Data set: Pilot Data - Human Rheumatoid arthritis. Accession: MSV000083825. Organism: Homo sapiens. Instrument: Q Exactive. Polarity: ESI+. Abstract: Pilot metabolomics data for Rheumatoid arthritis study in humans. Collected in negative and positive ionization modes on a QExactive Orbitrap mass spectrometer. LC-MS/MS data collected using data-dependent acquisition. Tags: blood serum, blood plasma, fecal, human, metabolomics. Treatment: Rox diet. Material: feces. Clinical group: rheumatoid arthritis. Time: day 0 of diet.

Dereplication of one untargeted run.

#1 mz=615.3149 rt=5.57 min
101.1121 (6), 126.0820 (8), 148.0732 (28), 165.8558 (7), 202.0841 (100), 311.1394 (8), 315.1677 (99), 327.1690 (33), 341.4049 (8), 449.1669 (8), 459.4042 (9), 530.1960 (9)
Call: Ion C33H44N4NaO6+, likely [M+Na]+ of C33H44N4O6; structure open. Class: Tetrapyrroles and derivatives.
Structure candidates for C33H44N4O6 [M+Na]+, most likely first: C=CC1=C(C)C(Cc2[nH]c(CC3=C(CCC(=O)O)C(C)C(=CC4NC(=O)C(C)C4CC)N3)c(CCC(=O)O)c2C)NC1=O 14%; not listed 86%
Fragment ions: 148.0732 C7H11NNaO+; 202.0841 C10H13NNaO2+; 311.1394 C18H19N2O3+; 315.1677 C16H24N2NaO3+; 327.1690 C17H24N2NaO3+; 449.1669 C23H26N2NaO6+

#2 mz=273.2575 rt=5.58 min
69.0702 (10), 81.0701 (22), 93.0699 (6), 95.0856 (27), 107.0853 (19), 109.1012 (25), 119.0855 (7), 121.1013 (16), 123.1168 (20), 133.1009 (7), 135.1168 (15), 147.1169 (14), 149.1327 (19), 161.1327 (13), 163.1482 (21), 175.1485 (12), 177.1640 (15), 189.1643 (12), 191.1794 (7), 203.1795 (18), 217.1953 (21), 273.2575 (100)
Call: The ion is C20H33+.
Fragment ions: 69.0702 C5H9+; 81.0701 C6H9+; 93.0699 C7H9+; 95.0856 C7H11+; 107.0853 C8H11+; 109.1012 C8H13+; 119.0855 C9H11+; 121.1013 C9H13+; 123.1168 C9H15+; 133.1009 C10H13+; 135.1168 C10H15+; 147.1169 C11H15+; 149.1327 C11H17+; 161.1327 C12H17+; 163.1482 C12H19+; 175.1485 C13H19+; 177.1640 C13H21+; 189.1643 C14H21+; 191.1794 C14H23+; 203.1795 C15H23+; 217.1953 C16H25+; 273.2575 precursor

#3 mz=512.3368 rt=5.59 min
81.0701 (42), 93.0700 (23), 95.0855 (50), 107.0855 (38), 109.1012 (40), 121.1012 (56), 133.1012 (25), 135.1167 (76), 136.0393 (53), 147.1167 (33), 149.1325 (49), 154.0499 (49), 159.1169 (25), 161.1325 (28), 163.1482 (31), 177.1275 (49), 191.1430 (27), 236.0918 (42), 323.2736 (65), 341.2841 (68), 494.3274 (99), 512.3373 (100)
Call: The ion is C31H46NO5+. Class: Steroids and steroid derivatives.
Fragment ions: 81.0701 C6H9+; 93.0700 C7H9+; 95.0855 C7H11+; 107.0855 C8H11+; 109.1012 C8H13+; 121.1012 C9H13+; 133.1012 C10H13+; 135.1167 C10H15+; 136.0393 C7H6NO2+; 147.1167 C11H15+; 149.1325 C11H17+; 154.0499 C7H8NO3+; 159.1169 C12H15+; 161.1325 C12H17+; 163.1482 C12H19+; 177.1275 C12H17O+; 191.1430 C13H19O+; 236.0918 C12H14NO4+; 323.2736 C24H35+; 341.2841 C24H37O+; 494.3274 C31H44NO4+; 512.3373 precursor

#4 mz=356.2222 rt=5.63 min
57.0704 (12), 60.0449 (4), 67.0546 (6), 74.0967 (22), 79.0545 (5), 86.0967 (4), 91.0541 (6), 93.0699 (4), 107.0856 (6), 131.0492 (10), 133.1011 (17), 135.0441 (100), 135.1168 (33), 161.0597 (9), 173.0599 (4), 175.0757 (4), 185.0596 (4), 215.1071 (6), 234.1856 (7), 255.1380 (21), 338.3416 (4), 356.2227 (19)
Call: The ion is C22H30NO3+. Class: Benzodioxoles.
Fragment ions: 57.0704 C4H9+; 60.0449 C2H6NO+; 67.0546 C5H7+; 74.0967 C4H12N+; 79.0545 C6H7+; 91.0541 C7H7+; 93.0699 C7H9+; 107.0856 C8H11+; 131.0492 C9H7O+; 133.1011 C10H13+; 135.0441 C8H7O2+; 135.1168 C10H15+; 161.0597 C10H9O2+; 173.0599 C11H9O2+; 175.0757 C11H11O2+; 215.1071 C14H15O2+; 234.1856 C15H24NO+; 255.1380 C17H19O2+; 356.2227 precursor

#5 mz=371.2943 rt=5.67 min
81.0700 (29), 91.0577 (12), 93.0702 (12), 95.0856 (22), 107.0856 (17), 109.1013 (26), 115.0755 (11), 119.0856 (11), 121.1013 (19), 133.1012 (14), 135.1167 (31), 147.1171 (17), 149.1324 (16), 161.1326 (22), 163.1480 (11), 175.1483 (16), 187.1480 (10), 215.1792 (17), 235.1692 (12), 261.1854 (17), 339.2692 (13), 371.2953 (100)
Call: The ion is C25H39O2+. Class: Steroids and steroid derivatives.
Fragment ions: 81.0700 C6H9+; 93.0702 C7H9+; 95.0856 C7H11+; 107.0856 C8H11+; 109.1013 C8H13+; 115.0755 C6H11O2+; 119.0856 C9H11+; 121.1013 C9H13+; 133.1012 C10H13+; 135.1167 C10H15+; 147.1171 C11H15+; 149.1324 C11H17+; 161.1326 C12H17+; 163.1480 C12H19+; 175.1483 C13H19+; 187.1480 C14H19+; 215.1792 C16H23+; 235.1692 C15H23O2+; 261.1854 C17H25O2+; 339.2692 C24H35O+; 371.2953 precursor

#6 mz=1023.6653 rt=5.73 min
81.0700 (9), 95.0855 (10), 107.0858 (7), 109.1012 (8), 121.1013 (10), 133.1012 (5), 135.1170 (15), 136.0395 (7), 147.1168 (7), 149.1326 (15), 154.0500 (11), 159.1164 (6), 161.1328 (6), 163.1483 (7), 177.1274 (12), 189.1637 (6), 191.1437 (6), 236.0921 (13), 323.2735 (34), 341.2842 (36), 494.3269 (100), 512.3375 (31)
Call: The ion is C62H91N2O10+. Class: Steroids and steroid derivatives.
Fragment ions: 81.0700 C6H9+; 95.0855 C7H11+; 107.0858 C8H11+; 109.1012 C8H13+; 121.1013 C9H13+; 133.1012 C10H13+; 135.1170 C10H15+; 136.0395 C7H6NO2+; 147.1168 C11H15+; 149.1326 C11H17+; 154.0500 C7H8NO3+; 159.1164 C12H15+; 161.1328 C12H17+; 163.1483 C12H19+; 177.1274 C12H17O+; 189.1637 C14H21+; 191.1437 C13H19O+; 236.0921 C12H14NO4+; 323.2735 C24H35+; 341.2842 C24H37O+; 494.3269 C31H44NO4+; 512.3375 C31H46NO5+

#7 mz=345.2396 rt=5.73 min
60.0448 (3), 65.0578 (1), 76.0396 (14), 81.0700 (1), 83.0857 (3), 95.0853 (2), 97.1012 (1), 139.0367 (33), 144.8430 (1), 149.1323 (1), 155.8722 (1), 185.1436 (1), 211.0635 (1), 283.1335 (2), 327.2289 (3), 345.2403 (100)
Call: The ion is C20H34NaO3+. Another ion of the same compound would help confirm this.
Fragment ions: 81.0700 C6H9+; 83.0857 C6H11+; 95.0853 C7H11+; 97.1012 C7H13+; 139.0367 C5H8NaO3+; 327.2289 C20H32NaO2+; 345.2403 precursor

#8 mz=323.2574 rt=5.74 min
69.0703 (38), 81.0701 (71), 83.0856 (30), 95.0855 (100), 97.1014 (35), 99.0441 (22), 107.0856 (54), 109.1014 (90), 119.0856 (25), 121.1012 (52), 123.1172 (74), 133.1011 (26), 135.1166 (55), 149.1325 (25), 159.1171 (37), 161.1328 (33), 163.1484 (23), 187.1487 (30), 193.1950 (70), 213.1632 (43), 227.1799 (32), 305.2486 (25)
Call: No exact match. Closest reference: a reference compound, CC(=CCCC(C)C1CCC(C)C12CC=C(C)C(O)C2)CO ([M+H-H2O]+ 289.2526), shifted by +34.0055 (+H2O2). (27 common, 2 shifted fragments) Ion formula C20H35O3+. The formula is firmer than the structure.
Fragment ions: 69.0703 C5H9+; 81.0701 C6H9+; 83.0856 C6H11+; 95.0855 C7H11+; 107.0856 C8H11+; 109.1014 C8H13+; 119.0856 C9H11+; 121.1012 C9H13+; 123.1172 C9H15+; 133.1011 C10H13+; 135.1166 C10H15+; 149.1325 C11H17+; 159.1171 C12H15+; 161.1328 C12H17+; 163.1484 C12H19+; 305.2486 C20H33O2+

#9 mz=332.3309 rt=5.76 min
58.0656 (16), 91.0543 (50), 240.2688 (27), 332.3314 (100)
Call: The ion is C23H42N+. Class: Benzene and substituted derivatives.
Fragment ions: 58.0656 C3H8N+; 91.0543 C7H7+; 240.2688 C16H34N+; 332.3314 precursor

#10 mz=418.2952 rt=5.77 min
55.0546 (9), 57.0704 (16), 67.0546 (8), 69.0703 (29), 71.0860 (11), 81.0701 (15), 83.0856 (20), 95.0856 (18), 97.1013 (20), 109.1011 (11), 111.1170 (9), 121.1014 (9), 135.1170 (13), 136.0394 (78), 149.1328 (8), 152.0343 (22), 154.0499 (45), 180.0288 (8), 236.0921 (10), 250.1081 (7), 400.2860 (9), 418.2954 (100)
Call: The ion is C25H40NO4+. Class: Benzene and substituted derivatives.
Fragment ions: 55.0546 C4H7+; 57.0704 C4H9+; 67.0546 C5H7+; 69.0703 C5H9+; 71.0860 C5H11+; 81.0701 C6H9+; 83.0856 C6H11+; 95.0856 C7H11+; 97.1013 C7H13+; 109.1011 C8H13+; 111.1170 C8H15+; 121.1014 C9H13+; 135.1170 C10H15+; 136.0394 C7H6NO2+; 149.1328 C11H17+; 152.0343 C7H6NO3+; 154.0499 C7H8NO3+; 180.0288 C8H6NO4+; 236.0921 C12H14NO4+; 250.1081 C13H16NO4+; 400.2860 C25H38NO3+; 418.2954 precursor

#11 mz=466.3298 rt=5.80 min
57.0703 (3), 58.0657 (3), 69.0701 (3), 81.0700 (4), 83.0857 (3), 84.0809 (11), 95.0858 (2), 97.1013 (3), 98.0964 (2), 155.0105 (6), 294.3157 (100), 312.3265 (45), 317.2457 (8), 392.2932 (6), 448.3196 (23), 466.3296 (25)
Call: Ion C23H49NO6P+, likely [M+H]+ of C23H48NO6P; structure open. Class: Glycerophospholipids.
Fragment ions: 84.0809 C5H10N+; 155.0105 C3H8O5P+; 294.3157 C20H40N+; 312.3265 C20H42NO+; 392.2932 C20H43NO4P+; 448.3196 C23H47NO5P+; 466.3296 precursor

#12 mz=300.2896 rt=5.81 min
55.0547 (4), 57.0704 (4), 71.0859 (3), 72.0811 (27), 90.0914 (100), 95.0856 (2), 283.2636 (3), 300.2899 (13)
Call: Ion C18H38NO2+, likely [M+H]+ of C18H37NO2; structure open.
Fragment ions: 72.0811 C4H10N+; 90.0914 C4H12NO+; 300.2899 precursor

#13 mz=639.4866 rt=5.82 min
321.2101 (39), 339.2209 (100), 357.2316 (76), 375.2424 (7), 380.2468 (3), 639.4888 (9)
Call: No annotation.

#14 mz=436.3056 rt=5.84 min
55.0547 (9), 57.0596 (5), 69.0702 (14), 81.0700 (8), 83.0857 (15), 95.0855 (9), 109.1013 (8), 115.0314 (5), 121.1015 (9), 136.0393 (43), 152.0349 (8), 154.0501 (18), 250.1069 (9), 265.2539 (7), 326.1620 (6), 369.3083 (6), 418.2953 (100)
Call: Ion C25H42NO5+, likely [M+H]+ of C25H41NO5; structure open. Class: Benzene and substituted derivatives.
Structure candidates for C25H41NO5 [M+H]+, most likely first: CCCCCCC(O)CCCCCCCCCCC(=O)Nc1ccc(O)c(C(=O)O)c1 (in silico) 7%; CCCCCCCCCCCCC(O)CCCCC(=O)Nc1ccc(O)c(C(=O)O)c1 (in silico) 3%; not listed 90%
Fragment ions: 55.0547 C4H7+; 69.0702 C5H9+; 81.0700 C6H9+; 83.0857 C6H11+; 95.0855 C7H11+; 109.1013 C8H13+; 121.1015 C9H13+; 136.0393 C7H6NO2+; 152.0349 C7H6NO3+; 154.0501 C7H8NO3+; 250.1069 C13H16NO4+; 418.2953 C25H40NO4+

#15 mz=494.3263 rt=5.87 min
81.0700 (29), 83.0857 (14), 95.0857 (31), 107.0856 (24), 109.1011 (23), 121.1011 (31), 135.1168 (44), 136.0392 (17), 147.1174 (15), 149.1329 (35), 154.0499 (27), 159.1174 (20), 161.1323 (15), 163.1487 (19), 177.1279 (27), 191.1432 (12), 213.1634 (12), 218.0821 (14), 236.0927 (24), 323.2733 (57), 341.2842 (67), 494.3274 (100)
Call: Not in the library, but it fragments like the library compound (CC(CCC(=O)O)C1CCC2C3CCC4CC(Nc5cc(C(=O)O)ccc5O)CCC4(C)C3CCC12C) offset by -18.0106 = -H2O. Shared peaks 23, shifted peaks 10. That gives C31H44NO4+. Reads as water lost: an anhydro form, or an in-source dehydration ion of the same compound. Treat the relationship as a lead only.
Fragment ions: 81.0700 C6H9+; 83.0857 C6H11+; 95.0857 C7H11+; 107.0856 C8H11+; 109.1011 C8H13+; 121.1011 C9H13+; 135.1168 C10H15+; 136.0392 C7H6NO2+; 147.1174 C11H15+; 149.1329 C11H17+; 154.0499 C7H8NO3+; 159.1174 C12H15+; 161.1323 C12H17+; 163.1487 C12H19+; 177.1279 C12H17O+; 191.1432 C13H19O+; 323.2733 C24H35+; 341.2842 C24H37O+; 494.3274 precursor

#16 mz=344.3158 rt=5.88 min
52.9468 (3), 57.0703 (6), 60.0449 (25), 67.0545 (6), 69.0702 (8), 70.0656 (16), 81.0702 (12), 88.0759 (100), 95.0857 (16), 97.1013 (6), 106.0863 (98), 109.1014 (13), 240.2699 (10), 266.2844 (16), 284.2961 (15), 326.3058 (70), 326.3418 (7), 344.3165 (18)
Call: Ion C20H42NO3+, likely [M+H]+ of C20H41NO3; structure open. Class: Fatty Acyls.
Structure candidates for C20H41NO3 [M+H]+, most likely first: N,N-bis(2-hydroxyethyl)hexadecanamide, CCCCCCCCCCCCCCCC(=O)N(CCO)CCO 28%; not listed 72%
Fragment ions: 57.0703 C4H9+; 60.0449 C2H6NO+; 67.0545 C5H7+; 69.0702 C5H9+; 70.0656 C4H8N+; 81.0702 C6H9+; 88.0759 C4H10NO+; 95.0857 C7H11+; 97.1013 C7H13+; 106.0863 C4H12NO2+; 109.1014 C8H13+; 266.2844 C18H36N+; 326.3058 C20H40NO2+; 344.3165 precursor

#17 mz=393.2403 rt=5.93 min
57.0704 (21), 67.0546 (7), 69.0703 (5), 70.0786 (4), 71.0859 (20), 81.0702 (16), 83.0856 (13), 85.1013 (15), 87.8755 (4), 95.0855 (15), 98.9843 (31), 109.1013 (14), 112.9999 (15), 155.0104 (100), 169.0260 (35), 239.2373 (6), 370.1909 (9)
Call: The ion is C19H38O6P+. Class: Glycerophospholipids.
Structure candidates for C19H37O6P [M+H]+, most likely first: CPA(16:0/0:0), CCCCCCCCCCCCCCCC(=O)OCC1COP(=O)(O)O1 30%; not listed 70%
Fragment ions: 57.0704 C4H9+; 67.0546 C5H7+; 69.0703 C5H9+; 71.0859 C5H11+; 81.0702 C6H9+; 83.0856 C6H11+; 85.1013 C6H13+; 95.0855 C7H11+; 98.9843 H4O4P+; 109.1013 C8H13+; 112.9999 CH6O4P+; 155.0104 C3H8O5P+; 169.0260 C4H10O5P+; 239.2373 C16H31O+

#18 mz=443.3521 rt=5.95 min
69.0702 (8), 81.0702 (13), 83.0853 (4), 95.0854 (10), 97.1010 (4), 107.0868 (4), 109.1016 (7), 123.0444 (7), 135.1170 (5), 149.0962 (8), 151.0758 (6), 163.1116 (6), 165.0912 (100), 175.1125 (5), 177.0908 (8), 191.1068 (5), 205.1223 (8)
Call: The ion is C29H47O3+. Class: Prenol lipids.
Fragment ions: 69.0702 C5H9+; 81.0702 C6H9+; 83.0853 C6H11+; 95.0854 C7H11+; 97.1010 C7H13+; 109.1016 C8H13+; 123.0444 C7H7O2+; 135.1170 C10H15+; 149.0962 C10H13O+; 151.0758 C9H11O2+; 163.1116 C11H15O+; 165.0912 C10H13O2+; 175.1125 C12H15O+; 177.0908 C11H13O2+; 191.1068 C12H15O2+; 205.1223 C13H17O2+

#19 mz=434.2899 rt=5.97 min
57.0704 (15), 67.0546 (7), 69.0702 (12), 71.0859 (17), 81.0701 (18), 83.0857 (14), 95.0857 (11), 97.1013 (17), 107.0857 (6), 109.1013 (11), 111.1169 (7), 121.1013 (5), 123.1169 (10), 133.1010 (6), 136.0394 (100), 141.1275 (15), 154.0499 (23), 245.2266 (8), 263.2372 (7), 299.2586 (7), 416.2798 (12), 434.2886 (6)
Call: The ion is C25H40NO5+. Class: Benzene and substituted derivatives.
Fragment ions: 57.0704 C4H9+; 67.0546 C5H7+; 69.0702 C5H9+; 71.0859 C5H11+; 81.0701 C6H9+; 83.0857 C6H11+; 95.0857 C7H11+; 97.1013 C7H13+; 107.0857 C8H11+; 109.1013 C8H13+; 111.1169 C8H15+; 121.1013 C9H13+; 123.1169 C9H15+; 133.1010 C10H13+; 136.0394 C7H6NO2+; 141.1275 C9H17O+; 154.0499 C7H8NO3+; 245.2266 C18H29+; 263.2372 C18H31O+; 299.2586 C18H35O3+; 416.2798 C25H38NO4+; 434.2886 precursor

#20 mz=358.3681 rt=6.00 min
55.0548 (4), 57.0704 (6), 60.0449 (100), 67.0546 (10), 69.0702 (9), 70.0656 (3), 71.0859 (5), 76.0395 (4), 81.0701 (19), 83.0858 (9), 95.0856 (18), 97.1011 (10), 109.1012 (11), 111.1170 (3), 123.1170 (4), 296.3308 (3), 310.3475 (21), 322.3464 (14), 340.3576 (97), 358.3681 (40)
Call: Ion C22H48NO2+, likely [M+H]+ of C22H47NO2; structure open.
Fragment ions: 57.0704 C4H9+; 60.0449 C2H6NO+; 67.0546 C5H7+; 69.0702 C5H9+; 71.0859 C5H11+; 76.0395 C2H6NO2+; 81.0701 C6H9+; 83.0858 C6H11+; 95.0856 C7H11+; 97.1011 C7H13+; 109.1012 C8H13+; 310.3475 C21H44N+; 322.3464 C22H44N+; 340.3576 C22H46NO+; 358.3681 precursor

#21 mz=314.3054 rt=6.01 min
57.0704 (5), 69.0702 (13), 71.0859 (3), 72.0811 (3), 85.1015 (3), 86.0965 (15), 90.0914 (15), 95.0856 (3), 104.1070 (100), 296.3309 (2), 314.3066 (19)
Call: Ion C19H40NO2+, likely [M+H]+ of C19H39NO2; structure open.
Structure candidates for C19H39NO2 [M+H]+, most likely first: N-[(2R)-1-hydroxy-3-methylbutan-2-yl]tetradecanamide, CCCCCCCCCCCCCC(=O)NC(CO)C(C)C 16%; not listed 84%
Fragment ions: 57.0704 C4H9+; 69.0702 C5H9+; 86.0965 C5H12N+; 90.0914 C4H12NO+; 104.1070 C5H14NO+; 314.3066 precursor

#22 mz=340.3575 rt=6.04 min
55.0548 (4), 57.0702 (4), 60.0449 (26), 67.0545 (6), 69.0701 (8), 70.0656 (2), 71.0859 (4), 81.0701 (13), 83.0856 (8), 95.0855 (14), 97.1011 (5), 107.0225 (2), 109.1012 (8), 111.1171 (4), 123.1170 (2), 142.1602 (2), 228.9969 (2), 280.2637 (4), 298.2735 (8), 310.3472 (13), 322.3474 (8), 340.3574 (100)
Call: The ion is C22H46NO+. Co-elutes with 20, which gives this ion as a fragment: possibly formed in the source.
Fragment ions: 55.0548 C4H7+; 57.0702 C4H9+; 60.0449 C2H6NO+; 67.0545 C5H7+; 69.0701 C5H9+; 70.0656 C4H8N+; 71.0859 C5H11+; 81.0701 C6H9+; 83.0856 C6H11+; 95.0855 C7H11+; 97.1011 C7H13+; 109.1012 C8H13+; 111.1171 C8H15+; 123.1170 C9H15+; 310.3472 C21H44N+; 322.3474 C22H44N+; 340.3574 precursor

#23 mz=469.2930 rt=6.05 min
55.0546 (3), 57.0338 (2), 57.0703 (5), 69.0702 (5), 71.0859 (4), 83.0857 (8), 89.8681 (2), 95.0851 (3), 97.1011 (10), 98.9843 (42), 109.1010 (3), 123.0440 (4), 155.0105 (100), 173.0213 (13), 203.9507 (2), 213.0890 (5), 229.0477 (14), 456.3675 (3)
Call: Lipid LPG O-16:1 (C22H45O8P, [M+H]+); chains and positions are not fixed.
Fragment ions: 57.0703 C4H9+; 69.0702 C5H9+; 71.0859 C5H11+; 83.0857 C6H11+; 97.1011 C7H13+; 98.9843 H4O4P+; 123.0440 C7H7O2+; 155.0105 C3H8O5P+; 173.0213 C3H10O6P+; 213.0890 C7H18O5P+; 229.0477 C6H14O7P+

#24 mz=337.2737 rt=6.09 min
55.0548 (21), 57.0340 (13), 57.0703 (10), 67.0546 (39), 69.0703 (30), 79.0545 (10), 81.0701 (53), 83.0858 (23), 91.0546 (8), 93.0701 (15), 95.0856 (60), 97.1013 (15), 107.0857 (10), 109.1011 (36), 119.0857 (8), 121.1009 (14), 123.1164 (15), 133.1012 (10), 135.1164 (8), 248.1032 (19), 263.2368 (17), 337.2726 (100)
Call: The ion is C21H37O3+.
Fragment ions: 55.0548 C4H7+; 57.0340 C3H5O+; 57.0703 C4H9+; 67.0546 C5H7+; 69.0703 C5H9+; 79.0545 C6H7+; 81.0701 C6H9+; 83.0858 C6H11+; 91.0546 C7H7+; 93.0701 C7H9+; 95.0856 C7H11+; 97.1013 C7H13+; 107.0857 C8H11+; 109.1011 C8H13+; 119.0857 C9H11+; 121.1009 C9H13+; 123.1164 C9H15+; 133.1012 C10H13+; 135.1164 C10H15+; 263.2368 C18H31O+; 337.2726 precursor

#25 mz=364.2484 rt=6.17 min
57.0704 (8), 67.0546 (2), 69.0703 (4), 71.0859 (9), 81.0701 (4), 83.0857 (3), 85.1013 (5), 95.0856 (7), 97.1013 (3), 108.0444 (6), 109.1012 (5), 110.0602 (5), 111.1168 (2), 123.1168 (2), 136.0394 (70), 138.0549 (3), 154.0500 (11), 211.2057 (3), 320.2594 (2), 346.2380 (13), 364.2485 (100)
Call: The ion is C21H34NO4+. Class: Benzene and substituted derivatives.
Fragment ions: 57.0704 C4H9+; 69.0703 C5H9+; 71.0859 C5H11+; 81.0701 C6H9+; 83.0857 C6H11+; 85.1013 C6H13+; 95.0856 C7H11+; 97.1013 C7H13+; 108.0444 C6H6NO+; 109.1012 C8H13+; 110.0602 C6H8NO+; 136.0394 C7H6NO2+; 138.0549 C7H8NO2+; 154.0500 C7H8NO3+; 211.2057 C14H27O+; 346.2380 C21H32NO3+; 364.2485 precursor
